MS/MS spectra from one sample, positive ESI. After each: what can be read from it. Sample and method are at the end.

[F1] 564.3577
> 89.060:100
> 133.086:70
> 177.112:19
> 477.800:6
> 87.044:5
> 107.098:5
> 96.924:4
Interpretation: Best structure, with high confidence: dodecaethylene glycol, OCCOCCOCCOCCOCCOCCOCCOCCOCCOCCOCCOCCO (C24H50O13, [M+NH4]+). Class: Organooxygen compounds. Estimated probability 0.96. tR 126 s.
Structure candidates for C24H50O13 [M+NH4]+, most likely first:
- dodecaethylene glycol, OCCOCCOCCOCCOCCOCCOCCOCCOCCOCCOCCOCCO, p=96%
- none of these, p=4%
Annotated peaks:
- 87.044 C4H7O2+
- 89.060 C4H9O2+ from *CCOCCO
- 133.086 C6H13O3+ from *CCOCCOCCO
- 177.112 C8H17O4+ from *CCOCCOCCOCCO

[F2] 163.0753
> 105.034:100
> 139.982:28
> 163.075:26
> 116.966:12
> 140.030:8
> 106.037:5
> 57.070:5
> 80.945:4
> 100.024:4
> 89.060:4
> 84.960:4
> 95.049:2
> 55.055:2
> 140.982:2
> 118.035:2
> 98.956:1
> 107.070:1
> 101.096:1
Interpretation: The ion is C10H11O2+. Estimated probability 1.00. tR 132 s.
Structure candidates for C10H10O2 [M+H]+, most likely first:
- Allyl benzoate, C=CCOC(=O)c1ccccc1, p=48%
- Benzoylacetone, CC(=O)CC(=O)c1ccccc1, p=17%
- none of these, p=35%
Annotated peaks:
- 105.034 C7H5O+ (C3H6O lost)
- 163.075 C10H11O2+ precursor

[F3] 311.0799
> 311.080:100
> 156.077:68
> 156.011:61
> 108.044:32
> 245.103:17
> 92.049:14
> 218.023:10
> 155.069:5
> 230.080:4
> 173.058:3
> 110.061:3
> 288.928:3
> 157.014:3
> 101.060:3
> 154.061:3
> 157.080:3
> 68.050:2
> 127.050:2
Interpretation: Level 2: Sulfadimethoxine | C12H14N4O4S | [M+H]+ | c1c(NS(=O)(=O)c2ccc(N)cc2)nc(OC)nc1OC The isomer Sulfadoxine (COc1ncnc(NS(=O)(=O)c2ccc(N)cc2)c1OC) fits about as well. (Benzene and substituted derivatives). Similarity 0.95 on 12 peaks. tR 162 s.
Annotated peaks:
- 92.049 C6H6N+
- 108.044 C6H6NO+
- 110.061 C6H8NO+
- 127.050 C5H7N2O2+
- 154.061 C6H8N3O2+
- 156.011 C6H6NO2S+
- 156.077 C6H10N3O2+
- 218.023 C6H8N3O4S+ (C6H7N lost)
- 245.103 C12H13N4O2+ (H2O2S lost)
- 311.080 C12H15N4O4S+ precursor

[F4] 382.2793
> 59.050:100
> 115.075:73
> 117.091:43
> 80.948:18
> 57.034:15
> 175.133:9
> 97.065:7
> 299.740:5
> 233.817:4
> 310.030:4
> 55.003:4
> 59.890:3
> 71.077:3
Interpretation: C18H40NO7+; most likely C18H36O7 as [M+NH4]+. No structure assigned. Class: Organooxygen compounds. Estimated probability 0.97. tR 166 s.
Annotated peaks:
- 57.034 C3H5O+
- 59.050 C3H7O+
- 97.065 C6H9O+
- 115.075 C6H11O2+
- 117.091 C6H13O2+
- 175.133 C9H19O3+

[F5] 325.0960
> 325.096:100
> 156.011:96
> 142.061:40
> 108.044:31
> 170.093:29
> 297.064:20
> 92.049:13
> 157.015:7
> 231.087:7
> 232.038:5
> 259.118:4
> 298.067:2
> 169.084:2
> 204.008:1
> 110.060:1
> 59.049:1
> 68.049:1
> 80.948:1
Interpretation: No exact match. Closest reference: sulfacytine, CCn1ccc(NS(=O)(=O)c2ccc(N)cc2)nc1=O ([M+H]+ 295.0859), shifted by +30.0106 (+CH2O). So [M+H]+ of C13H16N4O4S. The formula is firmer than the structure. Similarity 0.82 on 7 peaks. tR 174 s.
Annotated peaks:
- 68.049 C4H6N+
- 92.049 C6H6N+
- 108.044 C6H6NO+
- 110.060 C6H8NO+
- 142.061 C5H8N3O2+
- 156.011 C6H6NO2S+
- 170.093 C7H12N3O2+
- 325.096 C13H17N4O4S+ precursor

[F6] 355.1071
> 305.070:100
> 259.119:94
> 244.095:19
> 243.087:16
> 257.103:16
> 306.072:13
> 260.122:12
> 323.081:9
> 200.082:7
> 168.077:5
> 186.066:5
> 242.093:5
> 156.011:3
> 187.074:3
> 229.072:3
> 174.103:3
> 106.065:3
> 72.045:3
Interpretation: C14H19N4O5S+; most likely C14H18N4O5S as [M+H]+. No structure assigned. Estimated probability 0.97. tR 176 s.
Annotated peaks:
- 168.077 C7H10N3O2+
- 186.066 C10H8N3O+
- 200.082 C11H10N3O+
- 242.093 C13H12N3O2+
- 243.087 C12H11N4O2+
- 244.095 C12H12N4O2+•
- 257.103 C13H13N4O2+ (CH6O3S lost)
- 259.119 C13H15N4O2+ (CH4O3S lost)
- 305.070 C13H13N4O3S+ (CH6O2 lost)
- 323.081 C13H15N4O4S+ (CH4O lost)

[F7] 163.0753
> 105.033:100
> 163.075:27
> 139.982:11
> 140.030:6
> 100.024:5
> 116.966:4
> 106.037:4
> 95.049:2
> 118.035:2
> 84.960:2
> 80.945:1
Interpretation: The ion is C10H11O2+. Possibly formed in the source. Estimated probability 1.00. tR 180 s.
Annotated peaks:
- 105.033 C7H5O+ (C3H6O lost)
- 163.075 C10H11O2+ precursor

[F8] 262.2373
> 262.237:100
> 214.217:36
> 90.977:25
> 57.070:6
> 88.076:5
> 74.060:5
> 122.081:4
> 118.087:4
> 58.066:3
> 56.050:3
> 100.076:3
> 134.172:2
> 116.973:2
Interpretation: The ion is C14H32NO3+. Class: Organonitrogen compounds. Estimated probability 0.94. tR 183 s.
Structure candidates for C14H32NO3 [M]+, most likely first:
- CCCCCCCCCC[N+](O)(CCO)CCO (in silico), p=15%
- none of these, p=85%
Annotated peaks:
- 56.050 C3H6N+
- 57.070 C4H9+
- 58.066 C3H8N+
- 74.060 C3H8NO+
- 88.076 C4H10NO+
- 100.076 C5H10NO+
- 118.087 C5H12NO2+
- 122.081 C4H12NO3+
- 214.217 C13H28NO+ (CH4O2 lost)
- 262.237 C14H32NO3+ precursor

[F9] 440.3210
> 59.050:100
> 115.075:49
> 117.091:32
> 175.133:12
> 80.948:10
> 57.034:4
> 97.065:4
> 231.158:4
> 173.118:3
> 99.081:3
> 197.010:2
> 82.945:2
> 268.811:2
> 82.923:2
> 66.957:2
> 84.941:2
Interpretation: C21H46NO8+; most likely C21H42O8 as [M+NH4]+. No structure assigned. Class: Organooxygen compounds. Estimated probability 0.98. tR 184 s.
Structure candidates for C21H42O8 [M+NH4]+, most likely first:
- CC(O)COC(C)COC(C)COC(C)COC(C)COC(C)COCC1CO1 (in silico), p=10%
- CC(=O)COC(C)COC(C)COC(C)COC(C)COC(C)COC(C)CO (in silico), p=3%
- none of these, p=87%
Annotated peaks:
- 57.034 C3H5O+
- 59.050 C3H7O+
- 97.065 C6H9O+
- 115.075 C6H11O2+
- 117.091 C6H13O2+
- 175.133 C9H19O3+

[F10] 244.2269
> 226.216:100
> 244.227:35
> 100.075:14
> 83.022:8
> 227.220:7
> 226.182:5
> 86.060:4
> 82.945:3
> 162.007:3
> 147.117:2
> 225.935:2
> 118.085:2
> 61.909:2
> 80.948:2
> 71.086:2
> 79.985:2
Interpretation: The ion is C14H30NO2+. Another ion of the same compound would help confirm this. Estimated probability 0.93. tR 184 s.
Annotated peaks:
- 100.075 C5H10NO+
- 226.216 C14H28NO+ (H2O lost)
- 244.227 C14H30NO2+ precursor

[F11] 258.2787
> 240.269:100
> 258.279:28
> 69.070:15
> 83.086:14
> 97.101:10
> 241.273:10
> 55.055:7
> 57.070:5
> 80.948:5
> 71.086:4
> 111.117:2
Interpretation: C16H36NO+; most likely C16H35NO as [M+H]+. No structure assigned. Estimated probability 0.99. tR 196 s.
Structure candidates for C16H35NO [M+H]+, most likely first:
- 1-aminohexadecan-2-ol, CCCCCCCCCCCCCCC(O)CN, p=22%
- CCCCCCCCCCCCC(O)CCCN (in silico), p=3%
- none of these, p=75%
Annotated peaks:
- 55.055 C4H7+
- 57.070 C4H9+
- 69.070 C5H9+
- 71.086 C5H11+
- 83.086 C6H11+
- 97.101 C7H13+
- 240.269 C16H34N+ (H2O lost)
- 258.279 C16H36NO+ precursor

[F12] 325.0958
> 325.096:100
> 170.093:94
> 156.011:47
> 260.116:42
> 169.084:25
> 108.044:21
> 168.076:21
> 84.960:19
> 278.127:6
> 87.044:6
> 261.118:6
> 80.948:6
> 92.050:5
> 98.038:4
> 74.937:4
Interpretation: C13H17N4O4S+; most likely C13H16N4O4S as [M+H]+. No structure assigned. Class: Benzene and substituted derivatives. Estimated probability 0.94. tR 196 s.
Structure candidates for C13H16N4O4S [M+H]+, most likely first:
- COc1cc(N(C)S(=O)(=O)c2ccc(N)cc2)nc(OC)n1, p=13%
- none of these, p=87%
Annotated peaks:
- 87.044 C4H7O2+
- 92.050 C6H6N+
- 108.044 C6H6NO+
- 156.011 C6H6NO2S+
- 168.076 C7H10N3O2+
- 169.084 C7H11N3O2+•
- 170.093 C7H12N3O2+
- 325.096 C13H17N4O4S+ precursor

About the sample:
Species: Leptospira
Instrument: Q Exactive
Preparation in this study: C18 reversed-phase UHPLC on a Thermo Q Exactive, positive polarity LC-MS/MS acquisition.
Method: C18 RP-UHPLC Q Exactive positive mode
